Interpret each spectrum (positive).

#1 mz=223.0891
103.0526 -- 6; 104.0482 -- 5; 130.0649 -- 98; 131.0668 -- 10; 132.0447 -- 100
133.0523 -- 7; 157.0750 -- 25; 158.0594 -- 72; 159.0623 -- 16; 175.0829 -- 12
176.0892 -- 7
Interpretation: Unassigned. Retention 70 s.

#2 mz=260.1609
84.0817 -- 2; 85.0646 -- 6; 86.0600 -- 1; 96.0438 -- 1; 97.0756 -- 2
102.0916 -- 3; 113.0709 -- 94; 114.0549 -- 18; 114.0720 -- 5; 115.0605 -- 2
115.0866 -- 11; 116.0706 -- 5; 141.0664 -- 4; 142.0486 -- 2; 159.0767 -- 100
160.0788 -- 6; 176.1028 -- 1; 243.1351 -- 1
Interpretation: Ion C11H22N3O4+, likely [M+H]+ of C11H21N3O4; structure open. Confidence 0.99. Retention 161 s.
Chance of each structure for C11H21N3O4 [M+H]+: Citrulline-C5:0, CCCCC(=O)NC(CCCNC(N)=O)C(=O)O (in silico) (0.10) | other (0.90)

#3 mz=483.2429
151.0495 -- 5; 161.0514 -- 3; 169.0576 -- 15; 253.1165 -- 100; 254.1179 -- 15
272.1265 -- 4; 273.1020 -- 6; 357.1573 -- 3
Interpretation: Unknown. Retention 124 s.

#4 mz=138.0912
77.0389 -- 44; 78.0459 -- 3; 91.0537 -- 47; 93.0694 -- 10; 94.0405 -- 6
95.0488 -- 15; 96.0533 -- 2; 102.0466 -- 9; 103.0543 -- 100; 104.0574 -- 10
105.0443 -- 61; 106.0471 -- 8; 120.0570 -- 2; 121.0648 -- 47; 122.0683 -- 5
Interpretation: Ion formula C8H12NO+; adduct and structure open. Confidence 1.00. Retention 39 s.

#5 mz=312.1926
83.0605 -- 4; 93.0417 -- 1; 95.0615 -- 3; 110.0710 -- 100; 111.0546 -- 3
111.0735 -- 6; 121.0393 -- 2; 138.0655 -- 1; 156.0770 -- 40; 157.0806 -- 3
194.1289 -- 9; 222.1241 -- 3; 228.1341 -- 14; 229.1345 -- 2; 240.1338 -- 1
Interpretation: Ion C15H26N3O4+, likely [M+H]+ of C15H25N3O4; structure open. Confidence 0.97. Retention 176 s.

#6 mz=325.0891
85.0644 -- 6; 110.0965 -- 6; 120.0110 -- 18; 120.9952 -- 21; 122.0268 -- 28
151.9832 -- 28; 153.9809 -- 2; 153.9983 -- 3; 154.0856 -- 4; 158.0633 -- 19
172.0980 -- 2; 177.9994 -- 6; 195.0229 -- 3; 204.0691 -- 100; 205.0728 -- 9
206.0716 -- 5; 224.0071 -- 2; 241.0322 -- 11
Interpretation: Ion C11H21N2O5S2+, likely [M+H]+ of C11H20N2O5S2; structure open. Confidence 0.98. Retention 112 s.
Chance of each structure for C11H20N2O5S2 [M+H]+: CCCCC(=O)NC(CSSCC(N)C(=O)O)C(=O)O (in silico) (0.22) | other (0.78)

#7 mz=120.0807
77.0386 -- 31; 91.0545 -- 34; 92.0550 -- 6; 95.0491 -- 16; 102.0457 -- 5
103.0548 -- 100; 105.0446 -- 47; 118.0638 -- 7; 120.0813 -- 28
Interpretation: Ion formula C8H10N+; adduct and structure open. Confidence 1.00. Retention 57 s.

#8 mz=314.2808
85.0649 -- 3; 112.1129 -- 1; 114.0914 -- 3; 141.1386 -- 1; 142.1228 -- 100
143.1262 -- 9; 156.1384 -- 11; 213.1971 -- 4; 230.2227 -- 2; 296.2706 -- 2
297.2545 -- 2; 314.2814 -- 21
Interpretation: C17H36N3O2+ fits the precursor and fragments; [M+H]+ of C17H35N3O2. Structure not assigned. Retention 225 s.

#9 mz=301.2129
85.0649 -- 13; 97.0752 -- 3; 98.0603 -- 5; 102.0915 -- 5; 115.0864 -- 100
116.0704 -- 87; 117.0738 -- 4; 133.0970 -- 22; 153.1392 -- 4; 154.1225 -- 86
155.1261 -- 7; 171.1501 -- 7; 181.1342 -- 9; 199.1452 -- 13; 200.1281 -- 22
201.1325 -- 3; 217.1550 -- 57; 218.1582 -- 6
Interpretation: Ion C15H29N2O4+, likely [M+H]+ of C15H28N2O4; structure open. Confidence 0.99. Retention 264 s.
Chance of each structure for C15H28N2O4 [M+H]+: 2,5-bis(pentanoylamino)pentanoic acid, CCCCC(=O)NCCCC(NC(=O)CCCC)C(=O)O (0.31) | 2,5-bis(3-methylbutanoylamino)pentanoic acid, CC(C)CC(=O)NCCCC(NC(=O)CC(C)C)C(=O)O (0.21) | other (0.48)

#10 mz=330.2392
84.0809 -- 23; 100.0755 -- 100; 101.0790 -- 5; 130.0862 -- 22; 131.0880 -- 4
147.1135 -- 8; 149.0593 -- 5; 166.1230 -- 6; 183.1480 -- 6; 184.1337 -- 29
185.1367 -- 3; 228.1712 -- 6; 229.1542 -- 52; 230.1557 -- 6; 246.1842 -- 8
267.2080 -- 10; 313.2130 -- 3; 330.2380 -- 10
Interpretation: Ion formula C16H32N3O4+; adduct and structure open. Confidence 0.99. Retention 177 s.

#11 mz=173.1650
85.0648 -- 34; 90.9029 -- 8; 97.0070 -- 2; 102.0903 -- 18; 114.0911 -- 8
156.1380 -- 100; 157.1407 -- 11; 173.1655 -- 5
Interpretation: Ion C9H21N2O+, likely [M+H]+ of C9H20N2O; structure open. Confidence 0.96. Retention 76 s.

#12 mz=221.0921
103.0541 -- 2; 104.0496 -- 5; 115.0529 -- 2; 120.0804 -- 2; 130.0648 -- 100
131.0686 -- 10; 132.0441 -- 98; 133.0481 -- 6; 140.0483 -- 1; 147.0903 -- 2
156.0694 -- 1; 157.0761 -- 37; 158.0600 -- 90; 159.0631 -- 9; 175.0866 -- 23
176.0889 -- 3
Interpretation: Ion C11H13N2O3+, likely [M+H]+ of C11H12N2O3; structure open. Likely class: Indoles and derivatives. Confidence 0.99. Retention 63 s.
Chance of each structure for C11H12N2O3 [M+H]+: Oxindolylalanine, NC(CC1C(=O)Nc2ccccc21)C(=O)O (0.39) | 2-amino-3-(3-hydroxyindol-3-yl)propanoic acid, NC(CC1(O)C=Nc2ccccc21)C(=O)O (0.05) | 2-(3-amino-2-oxo-3,4-dihydro-1H-quinolin-4-yl)acetic acid, NC1C(=O)Nc2ccccc2C1CC(=O)O (0.04) | NC1CC2(O)C(O)c3ccccc3N2C1=O (in silico) (0.03) | other (0.49)

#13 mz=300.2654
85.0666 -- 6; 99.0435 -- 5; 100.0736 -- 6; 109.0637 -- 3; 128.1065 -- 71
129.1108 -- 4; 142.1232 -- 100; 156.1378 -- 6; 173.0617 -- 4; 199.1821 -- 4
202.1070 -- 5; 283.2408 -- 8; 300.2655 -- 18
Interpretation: Ion C16H34N3O2+; neutral C16H33N3O2, RDBE 2; structure open. Retention 204 s.

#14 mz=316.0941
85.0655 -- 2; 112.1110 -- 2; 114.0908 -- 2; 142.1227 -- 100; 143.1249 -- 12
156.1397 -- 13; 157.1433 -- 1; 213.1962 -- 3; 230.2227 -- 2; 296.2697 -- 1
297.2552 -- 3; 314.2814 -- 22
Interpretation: Unassigned. Retention 224 s.

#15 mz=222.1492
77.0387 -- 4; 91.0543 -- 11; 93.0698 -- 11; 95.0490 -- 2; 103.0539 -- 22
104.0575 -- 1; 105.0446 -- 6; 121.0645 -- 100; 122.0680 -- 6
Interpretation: Ion formula C13H20NO2+; adduct and structure open. Confidence 1.00. Retention 267 s.

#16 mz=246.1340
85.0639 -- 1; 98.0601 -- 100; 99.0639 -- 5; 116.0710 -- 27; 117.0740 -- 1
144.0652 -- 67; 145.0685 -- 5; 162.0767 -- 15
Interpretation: Ion C11H20NO5+, likely [M+H]+ of C11H19NO5; structure open. Likely class: Carboxylic acids and derivatives. Confidence 0.94. Retention 200 s.

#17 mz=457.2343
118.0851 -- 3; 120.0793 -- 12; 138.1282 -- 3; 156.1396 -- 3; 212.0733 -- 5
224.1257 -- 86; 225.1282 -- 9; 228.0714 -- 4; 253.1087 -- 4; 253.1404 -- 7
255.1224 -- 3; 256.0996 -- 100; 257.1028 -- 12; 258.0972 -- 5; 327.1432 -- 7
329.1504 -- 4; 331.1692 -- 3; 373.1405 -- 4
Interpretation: Unassigned. Retention 257 s.

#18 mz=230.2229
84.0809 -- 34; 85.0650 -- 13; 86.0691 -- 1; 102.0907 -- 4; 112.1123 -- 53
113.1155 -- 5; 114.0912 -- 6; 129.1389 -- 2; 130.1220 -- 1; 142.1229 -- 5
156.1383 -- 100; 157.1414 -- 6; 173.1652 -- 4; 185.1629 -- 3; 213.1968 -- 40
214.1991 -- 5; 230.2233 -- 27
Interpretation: Ion C12H28N3O+, likely [M+H]+ of C12H27N3O; structure open. Confidence 0.99. Retention 40 s.
Chance of each structure for C12H27N3O [M+H]+: CC(C)CC(=O)NCCCCNCCCN (in silico) (0.11) | spermidine-C5:0, CCCCC(=O)NCCCCNCCCN (0.10) | other (0.79)

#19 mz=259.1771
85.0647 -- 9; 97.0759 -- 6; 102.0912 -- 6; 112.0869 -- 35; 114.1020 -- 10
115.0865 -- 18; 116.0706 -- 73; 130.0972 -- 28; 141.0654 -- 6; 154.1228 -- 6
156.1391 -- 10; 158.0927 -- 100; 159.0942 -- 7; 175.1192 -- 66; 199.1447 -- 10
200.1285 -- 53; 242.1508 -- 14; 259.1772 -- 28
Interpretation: Ion C11H23N4O3+, likely [M+H]+ of C11H22N4O3; structure open. Confidence 0.98. Retention 99 s.
Chance of each structure for C11H22N4O3 [M+H]+: Arg-C5:0, CCCCC(=O)NC(CCCNC(=N)N)C(=O)O (in silico) (0.12) | CC(C)CC(=O)NC(CCCNC(=N)N)C(=O)O (in silico) (0.06) | other (0.82)

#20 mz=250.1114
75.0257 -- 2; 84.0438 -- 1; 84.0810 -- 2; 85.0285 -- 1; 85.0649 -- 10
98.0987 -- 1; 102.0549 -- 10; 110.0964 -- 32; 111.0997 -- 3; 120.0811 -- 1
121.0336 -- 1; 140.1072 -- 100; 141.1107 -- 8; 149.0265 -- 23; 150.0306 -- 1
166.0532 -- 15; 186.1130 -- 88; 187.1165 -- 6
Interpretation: Ion C10H20NO4S+, likely [M+H]+ of C10H19NO4S; structure open. Confidence 0.99. Retention 153 s.

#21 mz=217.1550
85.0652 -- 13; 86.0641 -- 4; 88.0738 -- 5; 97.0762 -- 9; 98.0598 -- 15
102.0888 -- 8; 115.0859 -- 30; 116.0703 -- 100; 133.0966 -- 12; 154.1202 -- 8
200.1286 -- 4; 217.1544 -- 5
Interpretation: Ion C10H21N2O3+, likely [M+H]+ of C10H20N2O3; structure open. Confidence 1.00. Retention 73 s.
Chance of each structure for C10H20N2O3 [M+H]+: Ornithine-C5:0, CCCCC(=O)NC(CCCN)C(=O)O (0.30) | CC(C)CC(=O)NC(CCCN)C(=O)O (in silico) (0.07) | other (0.63)

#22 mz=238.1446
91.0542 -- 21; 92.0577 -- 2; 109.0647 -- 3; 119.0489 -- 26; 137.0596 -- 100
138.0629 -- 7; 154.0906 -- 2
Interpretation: Ion formula C13H20NO3+; adduct and structure open. Likely class: Phenols. Confidence 1.00. Retention 244 s.

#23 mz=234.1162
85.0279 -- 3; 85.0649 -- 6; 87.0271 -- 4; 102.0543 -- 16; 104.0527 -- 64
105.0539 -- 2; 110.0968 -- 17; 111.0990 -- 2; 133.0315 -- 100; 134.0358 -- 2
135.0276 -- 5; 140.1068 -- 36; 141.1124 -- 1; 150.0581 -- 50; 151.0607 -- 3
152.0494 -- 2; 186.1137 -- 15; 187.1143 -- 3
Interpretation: Ion C10H20NO3S+, likely [M+H]+ of C10H19NO3S; structure open. Confidence 0.97. Retention 256 s.

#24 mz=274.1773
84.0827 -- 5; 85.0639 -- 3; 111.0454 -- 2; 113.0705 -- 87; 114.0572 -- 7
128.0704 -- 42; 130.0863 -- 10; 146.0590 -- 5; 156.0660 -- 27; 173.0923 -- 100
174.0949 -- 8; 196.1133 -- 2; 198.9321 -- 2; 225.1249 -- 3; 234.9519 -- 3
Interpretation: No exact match. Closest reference: Citrulline-C5:0, CCCCC(=O)NC(CCCNC(N)=O)C(=O)O ([M+H]+ 260.1605), shifted by +14.0157 (+CH2). That gives C12H23N3O4 ([M+H]+). Suggests one more CH2 (methylated form or homolog). The formula is firmer than the structure. Retention 205 s.

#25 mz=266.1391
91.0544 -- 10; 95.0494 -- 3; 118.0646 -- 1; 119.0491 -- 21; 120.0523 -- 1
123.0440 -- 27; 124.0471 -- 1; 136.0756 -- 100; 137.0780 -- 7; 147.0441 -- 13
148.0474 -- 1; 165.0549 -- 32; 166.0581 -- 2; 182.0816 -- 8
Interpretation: Ion formula C14H20NO4+; adduct and structure open. Confidence 1.00. Retention 240 s.

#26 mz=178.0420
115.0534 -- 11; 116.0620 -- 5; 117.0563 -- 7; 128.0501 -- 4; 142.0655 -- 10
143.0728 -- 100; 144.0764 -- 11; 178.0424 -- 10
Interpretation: Ion C10H9ClN+, likely [M+H]+ of C10H8ClN; structure open. Confidence 0.97. Retention 187 s.

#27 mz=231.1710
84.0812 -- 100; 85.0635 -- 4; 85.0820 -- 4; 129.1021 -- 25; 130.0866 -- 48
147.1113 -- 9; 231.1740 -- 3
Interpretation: Ion C11H23N2O3+, likely [M+H]+ of C11H22N2O3; structure open. Likely class: Carboxylic acids and derivatives. Confidence 0.96. Retention 72 s.
Chance of each structure for C11H22N2O3 [M+H]+: 6-amino-2-(3-methylbutanoylamino)hexanoic acid, CC(C)CC(=O)NC(CCCCN)C(=O)O (0.12) | Lys-C5:0, CCCCC(=O)NC(CCCCN)C(=O)O (in silico) (0.12) | 2-amino-6-(pentanoylamino)hexanoic acid, CCCCC(=O)NCCCCC(N)C(=O)O (in silico) (0.03) | other (0.73)

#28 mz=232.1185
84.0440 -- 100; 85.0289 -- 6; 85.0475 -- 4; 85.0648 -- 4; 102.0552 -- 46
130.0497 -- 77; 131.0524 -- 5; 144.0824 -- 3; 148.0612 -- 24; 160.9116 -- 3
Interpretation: Ion C10H18NO5+, likely [M+H]+ of C10H17NO5; structure open. Confidence 0.96. Retention 174 s.
Chance of each structure for C10H17NO5 [M+H]+: CC(C)CC(=O)NC(CCC(=O)O)C(=O)O (0.32) | Glu-C5:0, CCCCC(=O)NC(CCC(=O)O)C(=O)O (in silico) (0.03) | other (0.65)

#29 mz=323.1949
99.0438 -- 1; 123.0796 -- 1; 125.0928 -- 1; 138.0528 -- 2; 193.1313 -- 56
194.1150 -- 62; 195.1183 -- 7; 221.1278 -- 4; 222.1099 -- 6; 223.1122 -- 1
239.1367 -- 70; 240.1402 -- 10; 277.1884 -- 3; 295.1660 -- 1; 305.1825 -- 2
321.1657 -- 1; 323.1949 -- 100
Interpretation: Ion C15H28N2NaO4+, likely [M+Na]+ of C15H28N2O4; structure open. Confidence 0.94. Retention 264 s.
Chance of each structure for C15H28N2O4 [M+Na]+: 2,5-bis(pentanoylamino)pentanoic acid, CCCCC(=O)NCCCC(NC(=O)CCCC)C(=O)O (0.19) | 2,5-bis(3-methylbutanoylamino)pentanoic acid, CC(C)CC(=O)NCCCC(NC(=O)CC(C)C)C(=O)O (0.06) | other (0.75)

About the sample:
Acquired on: maXis
Preparation in this study: Fatty acids chemically coupled to amines; crude mixtures analysed by LC-MS/MS on a Bruker maXis Q-ToF in positive mode, Kinetex polar C18 column, water/acetonitrile with 0.1% formic acid gradient.
Method: LC-MS/MS positive mode, maXis Q-ToF
Material: synthetic N-acyl amide mixture from C5:0 fatty acid
Run type: standard
Title: Synthetic mixtures of acyl amides
Tags: acyl amides, lipid
Repository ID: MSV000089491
